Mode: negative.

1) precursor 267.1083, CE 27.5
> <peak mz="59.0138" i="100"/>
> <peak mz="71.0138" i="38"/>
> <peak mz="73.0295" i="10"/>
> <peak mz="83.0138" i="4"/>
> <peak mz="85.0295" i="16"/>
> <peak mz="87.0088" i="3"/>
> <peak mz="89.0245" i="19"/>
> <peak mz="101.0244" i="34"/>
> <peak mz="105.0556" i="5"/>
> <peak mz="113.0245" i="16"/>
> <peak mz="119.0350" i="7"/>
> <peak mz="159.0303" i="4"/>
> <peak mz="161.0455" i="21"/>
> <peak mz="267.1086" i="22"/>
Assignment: Composition C10H19O8-; not identified further. (p = 1.00).
Peaks: 59.0138 C2H3O2- | 71.0138 C3H3O2- | 73.0295 C3H5O2- | 83.0138 C4H3O2- | 85.0295 C4H5O2- | 89.0245 C3H5O3- | 101.0244 C4H5O3- | 105.0556 C4H9O3- | 113.0245 C5H5O3- | 119.0350 C4H7O4- | 161.0455 C6H9O5- | 267.1086 precursor

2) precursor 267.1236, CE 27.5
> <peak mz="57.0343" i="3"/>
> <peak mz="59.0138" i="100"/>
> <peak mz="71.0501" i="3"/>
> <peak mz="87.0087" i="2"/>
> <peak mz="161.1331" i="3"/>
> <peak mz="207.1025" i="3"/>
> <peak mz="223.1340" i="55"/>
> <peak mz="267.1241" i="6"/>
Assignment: Likely formula C14H20O5 ([M-H]-, ion C14H19O5-). (p = 0.98).
Peaks: 59.0138 C2H3O2- | 223.1340 C13H19O3- (CO2 lost) | 267.1241 precursor

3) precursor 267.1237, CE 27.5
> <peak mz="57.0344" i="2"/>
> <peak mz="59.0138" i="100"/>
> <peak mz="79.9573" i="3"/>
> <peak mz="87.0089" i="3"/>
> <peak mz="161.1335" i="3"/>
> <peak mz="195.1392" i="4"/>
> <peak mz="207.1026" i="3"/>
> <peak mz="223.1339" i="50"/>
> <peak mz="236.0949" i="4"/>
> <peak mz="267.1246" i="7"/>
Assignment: Likely formula C14H20O5 ([M-H]-, ion C14H19O5-). (p = 0.98).
Peaks: 59.0138 C2H3O2- | 195.1392 C12H19O2- (C2O3 lost) | 223.1339 C13H19O3- (CO2 lost) | 267.1246 precursor

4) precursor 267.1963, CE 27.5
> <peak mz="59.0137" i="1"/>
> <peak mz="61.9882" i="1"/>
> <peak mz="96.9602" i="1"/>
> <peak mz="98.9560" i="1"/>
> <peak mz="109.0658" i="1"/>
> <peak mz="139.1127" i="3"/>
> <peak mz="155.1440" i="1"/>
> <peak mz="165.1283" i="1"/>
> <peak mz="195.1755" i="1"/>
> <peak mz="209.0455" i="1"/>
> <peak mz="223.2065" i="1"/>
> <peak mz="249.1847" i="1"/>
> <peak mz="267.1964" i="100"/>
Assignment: Composition C16H27O3-; not identified further. (p = 0.99).
Peaks: 59.0137 C2H3O2- | 109.0658 C7H9O- | 139.1127 C9H15O- | 155.1440 C10H19O- | 165.1283 C11H17O- | 195.1755 C13H23O- (C3H4O2 lost) | 223.2065 C15H27O- (CO2 lost) | 267.1964 precursor

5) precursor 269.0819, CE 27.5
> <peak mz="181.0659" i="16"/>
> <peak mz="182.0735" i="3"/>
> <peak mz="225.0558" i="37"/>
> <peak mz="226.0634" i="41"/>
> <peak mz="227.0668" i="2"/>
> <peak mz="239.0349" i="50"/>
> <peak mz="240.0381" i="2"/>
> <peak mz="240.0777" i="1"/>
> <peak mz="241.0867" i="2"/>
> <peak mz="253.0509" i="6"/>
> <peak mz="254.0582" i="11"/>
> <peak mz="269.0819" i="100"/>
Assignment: Likely formula C16H14O4 ([M-H]-, ion C16H13O4-). (p = 1.00).
Peaks: 181.0659 C13H9O- (C3H4O3 lost) | 225.0558 C14H9O3- (C2H4O lost) | 226.0634 C14H10O3-• | 253.0509 C15H9O4- (CH4 lost) | 254.0582 C15H10O4-• | 269.0819 precursor
Structure candidates for C16H14O4 [M-H]-, most likely first: COc1cc(O)c2c3c1CCc1cc(O)cc(c1-3)OC2 0.06 | 4-methoxy-6,7-dihydronaphtho[2,1-g][1,3]benzodioxol-9-ol, COc1cc2c(c3c1OCO3)-c1ccc(O)cc1CC2 0.05 | 11-methoxy-5,6-dihydronaphtho[2,1-f][1,3]benzodioxol-3-ol, COc1c2c(cc3c1-c1ccc(O)cc1CC3)OCO2 0.03 | none of these 0.86

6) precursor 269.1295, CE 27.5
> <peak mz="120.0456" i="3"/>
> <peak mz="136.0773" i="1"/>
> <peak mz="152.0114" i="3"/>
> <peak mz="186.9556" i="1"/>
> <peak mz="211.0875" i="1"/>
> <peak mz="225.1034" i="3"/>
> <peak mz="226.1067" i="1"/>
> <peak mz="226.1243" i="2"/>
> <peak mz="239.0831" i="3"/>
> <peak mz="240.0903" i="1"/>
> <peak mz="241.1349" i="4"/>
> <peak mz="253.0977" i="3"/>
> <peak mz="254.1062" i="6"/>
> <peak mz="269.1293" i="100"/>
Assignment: Likely formula C16H18N2O2 ([M-H]-, ion C16H17N2O2-). (p = 0.96).
Peaks: 120.0456 C7H6NO- | 136.0773 C8H10NO- | 211.0875 C13H11N2O- (C3H6O lost) | 225.1034 C14H13N2O- (C2H4O lost) | 226.1243 C15H16NO- (HNCO lost) | 239.0831 C14H11N2O2- (C2H6 lost) | 240.0903 C14H12N2O2-• | 241.1349 C15H17N2O- (CO lost) | 253.0977 C15H13N2O2- (CH4 lost) | 254.1062 C15H14N2O2-• | 269.1293 precursor

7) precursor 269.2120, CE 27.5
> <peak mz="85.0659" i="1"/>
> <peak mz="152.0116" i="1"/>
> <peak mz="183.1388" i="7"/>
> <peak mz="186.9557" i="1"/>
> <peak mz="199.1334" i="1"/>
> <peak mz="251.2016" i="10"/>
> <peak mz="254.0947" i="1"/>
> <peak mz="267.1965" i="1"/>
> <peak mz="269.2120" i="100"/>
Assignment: Composition C16H29O3-; not identified further. Likely class: Fatty Acyls. (p = 1.00).
Peaks: 85.0659 C5H9O- | 183.1388 C11H19O2- (C5H10O lost) | 199.1334 C11H19O3- (C5H10 lost) | 251.2016 C16H27O2- (H2O lost) | 269.2120 precursor

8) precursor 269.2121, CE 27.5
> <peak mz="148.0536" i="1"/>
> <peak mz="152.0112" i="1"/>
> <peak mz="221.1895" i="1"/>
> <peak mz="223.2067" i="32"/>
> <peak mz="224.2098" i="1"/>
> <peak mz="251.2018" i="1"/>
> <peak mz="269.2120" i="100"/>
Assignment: Composition C16H29O3-; not identified further. (p = 1.00).
Peaks: 223.2067 C15H27O- (CH2O2 lost) | 269.2120 precursor

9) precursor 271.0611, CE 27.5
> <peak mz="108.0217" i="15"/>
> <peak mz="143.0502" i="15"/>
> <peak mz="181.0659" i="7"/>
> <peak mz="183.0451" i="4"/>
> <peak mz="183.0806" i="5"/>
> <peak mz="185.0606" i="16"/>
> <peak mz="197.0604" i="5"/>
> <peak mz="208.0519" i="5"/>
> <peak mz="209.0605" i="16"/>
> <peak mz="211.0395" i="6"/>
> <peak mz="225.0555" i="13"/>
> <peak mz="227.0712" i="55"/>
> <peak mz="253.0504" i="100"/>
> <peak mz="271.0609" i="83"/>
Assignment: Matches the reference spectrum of Thunberginol c. Formula C15H12O5, ion [M-H]-, structure O=C1OC(c2ccc(O)cc2)Cc2cc(O)cc(O)c21. Compound class: Benzenoids > Benzene and substituted derivatives.
Peaks: 143.0502 C10H7O- | 181.0659 C13H9O- (C2H2O4 lost) | 183.0451 C12H7O2- (C3H4O3 lost) | 185.0606 C12H9O2- (C3H2O3 lost) | 197.0604 C13H9O2- (C2H2O3 lost) | 209.0605 C14H9O2- (CH2O3 lost) | 211.0395 C13H7O3- (C2H4O2 lost) | 225.0555 C14H9O3- (CH2O2 lost) | 227.0712 C14H11O3- (CO2 lost) | 253.0504 C15H9O4- (H2O lost) | 271.0609 precursor

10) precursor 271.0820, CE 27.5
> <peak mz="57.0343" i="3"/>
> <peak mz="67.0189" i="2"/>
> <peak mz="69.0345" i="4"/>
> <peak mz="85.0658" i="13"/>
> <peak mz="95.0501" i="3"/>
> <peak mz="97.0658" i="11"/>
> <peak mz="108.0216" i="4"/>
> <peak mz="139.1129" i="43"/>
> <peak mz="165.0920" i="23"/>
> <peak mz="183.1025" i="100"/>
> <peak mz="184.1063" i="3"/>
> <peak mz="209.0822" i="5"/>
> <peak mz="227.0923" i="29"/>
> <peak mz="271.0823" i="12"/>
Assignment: Likely formula C12H16O7 ([M-H]-, ion C12H15O7-). (p = 0.99).
Peaks: 69.0345 C4H5O- | 85.0658 C5H9O- | 97.0658 C6H9O- | 139.1129 C9H15O- | 165.0920 C10H13O2- | 183.1025 C10H15O3- (C2O4 lost) | 209.0822 C11H13O4- (CH2O3 lost) | 227.0923 C11H15O5- (CO2 lost) | 271.0823 precursor
Structure candidates for C12H16O7 [M-H]-, most likely first: CCC(O)CCC(=O)C1=C(O)C(CC(=O)O)OC1=O 0.05 | 3,6,9-trioxododecanedioic acid, O=C(O)CCC(=O)CCC(=O)CCC(=O)CC(=O)O 0.05 | 2,2,3-trimethyl-4-oxocyclohexane-1,1,3-tricarboxylic acid, CC1(C(=O)O)C(=O)CCC(C(=O)O)(C(=O)O)C1(C)C 0.03 | none of these 0.87

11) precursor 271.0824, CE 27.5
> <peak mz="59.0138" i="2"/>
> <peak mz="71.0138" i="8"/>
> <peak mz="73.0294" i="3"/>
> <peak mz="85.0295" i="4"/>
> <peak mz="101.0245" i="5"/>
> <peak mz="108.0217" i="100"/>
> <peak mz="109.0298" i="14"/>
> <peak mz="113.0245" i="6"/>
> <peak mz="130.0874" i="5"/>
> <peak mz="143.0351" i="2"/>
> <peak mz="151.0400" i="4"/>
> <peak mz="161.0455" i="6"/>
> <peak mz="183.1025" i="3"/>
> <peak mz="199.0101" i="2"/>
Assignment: Level 2: Arbutin | C12H16O7 | [M-H]- | OCC1OC(Oc2ccc(O)cc2)C(O)C(O)C1O A positional isomer or stereoisomer could give the same spectrum.
Peaks: 59.0138 C2H3O2- | 71.0138 C3H3O2- | 73.0294 C3H5O2- | 85.0295 C4H5O2- | 101.0245 C4H5O3- | 108.0217 C6H4O2-• | 109.0298 C6H5O2- | 113.0245 C5H5O3- | 143.0351 C6H7O4- | 151.0400 C8H7O3- | 161.0455 C6H9O5-

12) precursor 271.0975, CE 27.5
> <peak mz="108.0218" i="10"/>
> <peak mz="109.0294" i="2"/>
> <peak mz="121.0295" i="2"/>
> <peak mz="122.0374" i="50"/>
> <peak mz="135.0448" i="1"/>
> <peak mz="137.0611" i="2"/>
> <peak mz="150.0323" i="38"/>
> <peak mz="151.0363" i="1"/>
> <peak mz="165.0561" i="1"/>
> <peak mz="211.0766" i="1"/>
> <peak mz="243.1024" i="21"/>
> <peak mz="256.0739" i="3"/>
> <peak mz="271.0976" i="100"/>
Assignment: Composition C16H15O4-; not identified further. (p = 1.00).
Peaks: 108.0218 C6H4O2-• | 109.0294 C6H5O2- | 122.0374 C7H6O2-• | 150.0323 C8H6O3-• | 243.1024 C15H15O3- (CO lost) | 271.0976 precursor

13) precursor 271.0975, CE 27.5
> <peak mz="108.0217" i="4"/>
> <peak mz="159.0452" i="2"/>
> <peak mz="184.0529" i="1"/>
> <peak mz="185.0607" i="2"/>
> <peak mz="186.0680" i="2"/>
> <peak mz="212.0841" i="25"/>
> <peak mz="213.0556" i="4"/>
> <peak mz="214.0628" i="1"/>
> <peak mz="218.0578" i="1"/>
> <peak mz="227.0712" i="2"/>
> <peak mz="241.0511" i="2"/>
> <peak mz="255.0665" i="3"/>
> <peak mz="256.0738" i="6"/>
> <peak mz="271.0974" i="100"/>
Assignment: Composition C16H15O4-; not identified further. (p = 1.00).
Peaks: 108.0217 C6H4O2-• | 159.0452 C10H7O2- | 185.0607 C12H9O2- (C4H6O2 lost) | 212.0841 C14H12O2-• | 213.0556 C13H9O3- (C3H6O lost) | 227.0712 C14H11O3- (C2H4O lost) | 241.0511 C14H9O4- (C2H6 lost) | 255.0665 C15H11O4- (CH4 lost) | 256.0738 C15H12O4-• | 271.0974 precursor

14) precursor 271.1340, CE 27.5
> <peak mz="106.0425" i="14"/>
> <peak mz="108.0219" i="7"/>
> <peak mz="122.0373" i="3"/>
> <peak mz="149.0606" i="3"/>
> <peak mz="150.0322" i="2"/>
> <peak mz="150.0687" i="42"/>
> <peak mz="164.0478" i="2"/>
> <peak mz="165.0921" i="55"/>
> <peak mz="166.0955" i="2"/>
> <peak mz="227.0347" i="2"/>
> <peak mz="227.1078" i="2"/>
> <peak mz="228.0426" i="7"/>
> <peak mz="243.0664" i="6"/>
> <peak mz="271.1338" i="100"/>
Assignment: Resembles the [M-H]- spectrum of Batatasin IV (COc1cc(O)cc(CCc2ccccc2O)c1, m/z 243.1027); the precursor differs by +C2H4. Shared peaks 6, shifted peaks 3. Likely C17H20O3, observed as [M-H]-. The scaffold is a hypothesis. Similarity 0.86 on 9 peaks.
Peaks: 106.0425 C7H6O-• | 108.0219 C6H4O2-• | 149.0606 C9H9O2- | 150.0687 C9H10O2-• | 165.0921 C10H13O2- | 271.1338 precursor

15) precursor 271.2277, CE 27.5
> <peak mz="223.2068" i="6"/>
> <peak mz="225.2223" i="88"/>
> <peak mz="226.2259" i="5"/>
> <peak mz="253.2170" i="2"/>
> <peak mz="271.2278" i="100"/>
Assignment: Composition C16H31O3-; not identified further. Likely class: Fatty Acyls. (p = 1.00).
Peaks: 223.2068 C15H27O- (CH4O2 lost) | 225.2223 C15H29O- (CH2O2 lost) | 271.2278 precursor

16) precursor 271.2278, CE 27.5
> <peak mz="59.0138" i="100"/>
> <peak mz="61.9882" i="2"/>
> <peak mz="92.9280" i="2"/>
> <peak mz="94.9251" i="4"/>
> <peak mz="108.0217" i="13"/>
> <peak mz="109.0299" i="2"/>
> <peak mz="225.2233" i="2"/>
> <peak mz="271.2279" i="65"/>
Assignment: Composition C16H31O3-; not identified further. (p = 0.98).
Peaks: 59.0138 C2H3O2- | 271.2279 precursor

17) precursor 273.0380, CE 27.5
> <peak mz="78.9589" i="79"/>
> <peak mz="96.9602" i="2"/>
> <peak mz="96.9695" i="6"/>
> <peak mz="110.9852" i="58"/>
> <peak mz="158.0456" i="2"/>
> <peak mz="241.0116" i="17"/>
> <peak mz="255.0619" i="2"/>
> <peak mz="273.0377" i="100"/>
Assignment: Likely formula C7H15O9P ([M-H]-, ion C7H14O9P-). (p = 0.99).
Peaks: 78.9589 O3P- | 96.9695 H2O4P- | 110.9852 CH4O4P- | 241.0116 C6H10O8P- (CH4O lost) | 273.0377 precursor
Structure candidates for C7H15O9P [M-H]-, most likely first: COP(=O)(O)OC1C(O)C(O)C(O)C(O)C1O 0.47 | COP(=O)(O)OC1OC(CO)C(O)C(O)C1O 0.13 | COP(=O)(O)OCC1OC(O)C(O)C(O)C1O 0.04 | none of these 0.36

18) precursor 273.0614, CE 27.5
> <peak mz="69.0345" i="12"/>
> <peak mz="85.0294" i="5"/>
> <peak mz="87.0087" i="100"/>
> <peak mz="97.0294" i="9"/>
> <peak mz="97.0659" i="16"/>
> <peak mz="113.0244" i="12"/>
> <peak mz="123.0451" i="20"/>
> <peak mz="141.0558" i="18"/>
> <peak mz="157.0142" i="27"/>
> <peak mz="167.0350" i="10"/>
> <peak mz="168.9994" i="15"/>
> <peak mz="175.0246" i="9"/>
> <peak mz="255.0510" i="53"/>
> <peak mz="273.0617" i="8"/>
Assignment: Likely formula C11H14O8 ([M-H]-, ion C11H13O8-). (p = 0.99).
Peaks: 69.0345 C4H5O- | 85.0294 C4H5O2- | 87.0087 C3H3O3- | 97.0294 C5H5O2- | 97.0659 C6H9O- | 113.0244 C5H5O3- | 123.0451 C7H7O2- | 141.0558 C7H9O3- | 157.0142 C6H5O5- | 167.0350 C8H7O4- | 168.9994 C3H5O8- | 175.0246 C6H7O6- (C5H6O2 lost) | 255.0510 C11H11O7- (H2O lost) | 273.0617 precursor

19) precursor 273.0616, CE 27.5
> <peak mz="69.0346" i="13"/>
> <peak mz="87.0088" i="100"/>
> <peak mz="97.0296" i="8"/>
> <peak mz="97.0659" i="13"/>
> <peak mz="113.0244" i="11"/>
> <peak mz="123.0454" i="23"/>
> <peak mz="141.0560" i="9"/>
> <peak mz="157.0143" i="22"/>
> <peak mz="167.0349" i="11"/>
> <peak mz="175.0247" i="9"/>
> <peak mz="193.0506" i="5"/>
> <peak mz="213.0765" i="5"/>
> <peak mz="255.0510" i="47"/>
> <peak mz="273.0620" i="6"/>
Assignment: Likely formula C11H14O8 ([M-H]-, ion C11H13O8-). (p = 0.99).
Peaks: 69.0346 C4H5O- | 87.0088 C3H3O3- | 97.0296 C5H5O2- | 97.0659 C6H9O- | 113.0244 C5H5O3- | 123.0454 C7H7O2- | 141.0560 C7H9O3- | 157.0143 C6H5O5- | 167.0349 C8H7O4- | 175.0247 C6H7O6- (C5H6O2 lost) | 193.0506 C10H9O4- (CH4O4 lost) | 255.0510 C11H11O7- (H2O lost) | 273.0620 precursor

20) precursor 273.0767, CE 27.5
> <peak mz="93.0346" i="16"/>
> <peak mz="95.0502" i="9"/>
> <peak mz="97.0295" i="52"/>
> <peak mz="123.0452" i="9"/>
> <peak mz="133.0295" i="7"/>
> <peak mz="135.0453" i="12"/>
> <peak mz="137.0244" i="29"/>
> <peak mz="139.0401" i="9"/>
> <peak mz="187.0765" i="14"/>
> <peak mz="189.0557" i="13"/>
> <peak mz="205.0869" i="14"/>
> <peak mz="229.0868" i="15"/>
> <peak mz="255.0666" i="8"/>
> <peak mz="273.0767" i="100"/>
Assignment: Neutral formula C15H14O5 ([M-H]-); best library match Afzelechin, SMILES Oc1ccc(C2Oc3cc(O)cc(O)c3CC2O)cc1. (Flavonoids).
Peaks: 93.0346 C6H5O- | 95.0502 C6H7O- | 97.0295 C5H5O2- | 123.0452 C7H7O2- | 133.0295 C8H5O2- | 135.0453 C8H7O2- | 137.0244 C7H5O3- | 139.0401 C7H7O3- | 187.0765 C12H11O2- (C3H2O3 lost) | 189.0557 C11H9O3- (C4H4O2 lost) | 229.0868 C14H13O3- (CO2 lost) | 255.0666 C15H11O4- (H2O lost) | 273.0767 precursor

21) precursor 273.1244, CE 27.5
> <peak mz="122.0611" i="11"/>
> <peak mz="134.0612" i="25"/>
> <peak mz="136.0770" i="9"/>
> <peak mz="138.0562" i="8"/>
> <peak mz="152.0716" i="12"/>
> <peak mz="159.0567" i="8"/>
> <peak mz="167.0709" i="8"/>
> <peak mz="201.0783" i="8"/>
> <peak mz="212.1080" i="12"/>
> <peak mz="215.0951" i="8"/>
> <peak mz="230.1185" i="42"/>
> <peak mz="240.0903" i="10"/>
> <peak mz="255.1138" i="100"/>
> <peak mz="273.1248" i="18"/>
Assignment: Likely formula C15H18N2O3 ([M-H]-, ion C15H17N2O3-). (p = 0.95).
Peaks: 122.0611 C7H8NO- | 134.0612 C8H8NO- | 136.0770 C8H10NO- | 138.0562 C7H8NO2- | 152.0716 C8H10NO2- | 159.0567 C9H7N2O- | 167.0709 C9H11O3- | 212.1080 C14H14NO- (CH3NO2 lost) | 230.1185 C14H16NO2- (HNCO lost) | 255.1138 C15H15N2O2- (H2O lost) | 273.1248 precursor

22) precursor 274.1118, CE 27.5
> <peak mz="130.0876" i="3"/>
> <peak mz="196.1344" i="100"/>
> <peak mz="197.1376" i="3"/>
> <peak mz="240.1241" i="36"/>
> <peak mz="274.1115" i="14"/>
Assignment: Likely formula C12H21NO4S ([M-H]-, ion C12H20NO4S-). Likely class: Carboxylic acids and derivatives. (p = 0.97).
Peaks: 196.1344 C11H18NO2- (CH2O2S lost) | 240.1241 C12H18NO4- (H2S lost) | 274.1115 precursor

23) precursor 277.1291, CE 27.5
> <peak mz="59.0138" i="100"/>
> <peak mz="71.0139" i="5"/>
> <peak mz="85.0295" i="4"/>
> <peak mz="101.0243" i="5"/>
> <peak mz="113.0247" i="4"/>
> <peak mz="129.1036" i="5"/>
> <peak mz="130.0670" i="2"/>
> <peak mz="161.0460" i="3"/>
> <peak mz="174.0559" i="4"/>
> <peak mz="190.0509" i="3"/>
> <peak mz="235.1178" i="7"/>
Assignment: Likely formula C12H22O7 ([M-H]-, ion C12H21O7-). (p = 0.95).
Peaks: 59.0138 C2H3O2- | 71.0139 C3H3O2- | 101.0243 C4H5O3-

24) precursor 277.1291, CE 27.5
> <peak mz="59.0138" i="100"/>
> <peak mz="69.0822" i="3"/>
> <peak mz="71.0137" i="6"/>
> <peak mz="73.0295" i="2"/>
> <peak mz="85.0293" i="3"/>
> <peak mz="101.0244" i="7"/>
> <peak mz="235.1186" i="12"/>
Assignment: Likely formula C12H22O7 ([M-H]-, ion C12H21O7-). (p = 0.96).
Peaks: 59.0138 C2H3O2- | 71.0137 C3H3O2- | 101.0244 C4H5O3- | 235.1186 C10H19O6- (C2H2O lost)

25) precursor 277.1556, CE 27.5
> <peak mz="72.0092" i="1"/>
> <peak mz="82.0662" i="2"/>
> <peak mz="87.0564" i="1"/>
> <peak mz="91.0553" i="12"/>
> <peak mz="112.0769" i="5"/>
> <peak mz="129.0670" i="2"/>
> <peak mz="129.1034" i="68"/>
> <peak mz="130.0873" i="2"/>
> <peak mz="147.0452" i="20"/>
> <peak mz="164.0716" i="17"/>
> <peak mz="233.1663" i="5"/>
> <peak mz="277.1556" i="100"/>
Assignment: Composition C15H21N2O3-; not identified further. Likely class: Carboxylic acids and derivatives. (p = 1.00).
Peaks: 91.0553 C7H7- | 112.0769 C6H10NO- | 129.1034 C6H13N2O- | 147.0452 C9H7O2- | 164.0716 C9H10NO2- | 233.1663 C14H21N2O- (CO2 lost) | 277.1556 precursor

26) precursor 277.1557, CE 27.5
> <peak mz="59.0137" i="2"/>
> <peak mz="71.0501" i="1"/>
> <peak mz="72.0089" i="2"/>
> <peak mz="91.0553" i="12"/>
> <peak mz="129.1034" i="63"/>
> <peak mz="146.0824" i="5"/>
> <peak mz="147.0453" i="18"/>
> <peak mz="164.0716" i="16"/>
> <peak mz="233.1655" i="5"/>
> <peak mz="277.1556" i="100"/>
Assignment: Composition C15H21N2O3-; not identified further. Likely class: Carboxylic acids and derivatives. (p = 1.00).
Peaks: 91.0553 C7H7- | 129.1034 C6H13N2O- | 146.0824 C6H12NO3- | 147.0453 C9H7O2- | 164.0716 C9H10NO2- | 233.1655 C14H21N2O- (CO2 lost) | 277.1556 precursor

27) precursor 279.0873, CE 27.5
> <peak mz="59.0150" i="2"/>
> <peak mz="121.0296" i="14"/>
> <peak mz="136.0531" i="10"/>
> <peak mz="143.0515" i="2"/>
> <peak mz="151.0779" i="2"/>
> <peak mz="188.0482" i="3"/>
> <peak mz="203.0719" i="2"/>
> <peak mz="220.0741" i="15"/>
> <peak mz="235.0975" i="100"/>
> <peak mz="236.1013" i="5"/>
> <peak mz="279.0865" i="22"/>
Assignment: Likely formula C14H16O6 ([M-H]-, ion C14H15O6-). (p = 0.97).
Peaks: 121.0296 C7H5O2- | 136.0531 C8H8O2-• | 220.0741 C12H12O4-• | 235.0975 C13H15O4- (CO2 lost) | 279.0865 precursor

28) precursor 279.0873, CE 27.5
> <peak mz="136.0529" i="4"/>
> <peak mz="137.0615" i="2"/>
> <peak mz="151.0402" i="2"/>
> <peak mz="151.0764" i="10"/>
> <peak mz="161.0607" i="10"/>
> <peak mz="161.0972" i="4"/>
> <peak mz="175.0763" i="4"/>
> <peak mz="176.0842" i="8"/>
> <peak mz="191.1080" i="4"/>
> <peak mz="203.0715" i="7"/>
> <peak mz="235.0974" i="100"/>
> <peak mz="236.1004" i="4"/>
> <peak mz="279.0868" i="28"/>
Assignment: Likely formula C14H16O6 ([M-H]-, ion C14H15O6-). (p = 0.98).
Peaks: 151.0764 C9H11O2- | 161.0607 C10H9O2- | 175.0763 C11H11O2- | 203.0715 C12H11O3- (C2H4O3 lost) | 235.0974 C13H15O4- (CO2 lost) | 279.0868 precursor

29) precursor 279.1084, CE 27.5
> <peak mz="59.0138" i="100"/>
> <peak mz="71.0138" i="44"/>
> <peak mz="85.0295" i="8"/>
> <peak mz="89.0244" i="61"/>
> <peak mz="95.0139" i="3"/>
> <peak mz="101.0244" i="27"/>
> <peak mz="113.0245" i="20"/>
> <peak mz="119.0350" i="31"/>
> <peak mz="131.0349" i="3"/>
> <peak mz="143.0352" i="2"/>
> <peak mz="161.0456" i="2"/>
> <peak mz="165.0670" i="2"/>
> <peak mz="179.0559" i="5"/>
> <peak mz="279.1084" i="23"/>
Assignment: Likely formula C11H20O8 ([M-H]-, ion C11H19O8-). (p = 0.98).
Peaks: 59.0138 C2H3O2- | 71.0138 C3H3O2- | 85.0295 C4H5O2- | 89.0244 C3H5O3- | 101.0244 C4H5O3- | 113.0245 C5H5O3- | 119.0350 C4H7O4- | 179.0559 C6H11O6- | 279.1084 precursor

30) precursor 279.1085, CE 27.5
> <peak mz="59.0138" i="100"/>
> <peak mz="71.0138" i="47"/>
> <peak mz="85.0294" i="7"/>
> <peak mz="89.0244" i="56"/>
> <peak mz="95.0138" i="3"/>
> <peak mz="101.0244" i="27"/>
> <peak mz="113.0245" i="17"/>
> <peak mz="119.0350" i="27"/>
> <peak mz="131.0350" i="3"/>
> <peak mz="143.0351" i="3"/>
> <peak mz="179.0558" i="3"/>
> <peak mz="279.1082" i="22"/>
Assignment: Likely formula C11H20O8 ([M-H]-, ion C11H19O8-). (p = 0.98).
Peaks: 59.0138 C2H3O2- | 71.0138 C3H3O2- | 85.0294 C4H5O2- | 89.0244 C3H5O3- | 101.0244 C4H5O3- | 113.0245 C5H5O3- | 119.0350 C4H7O4- | 279.1082 precursor

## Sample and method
Study organism: Stemona japonica
MS platform: Q Exactive
Data set: Reference metabolome of Stemona japonica, several tissues, redundant spectra removed
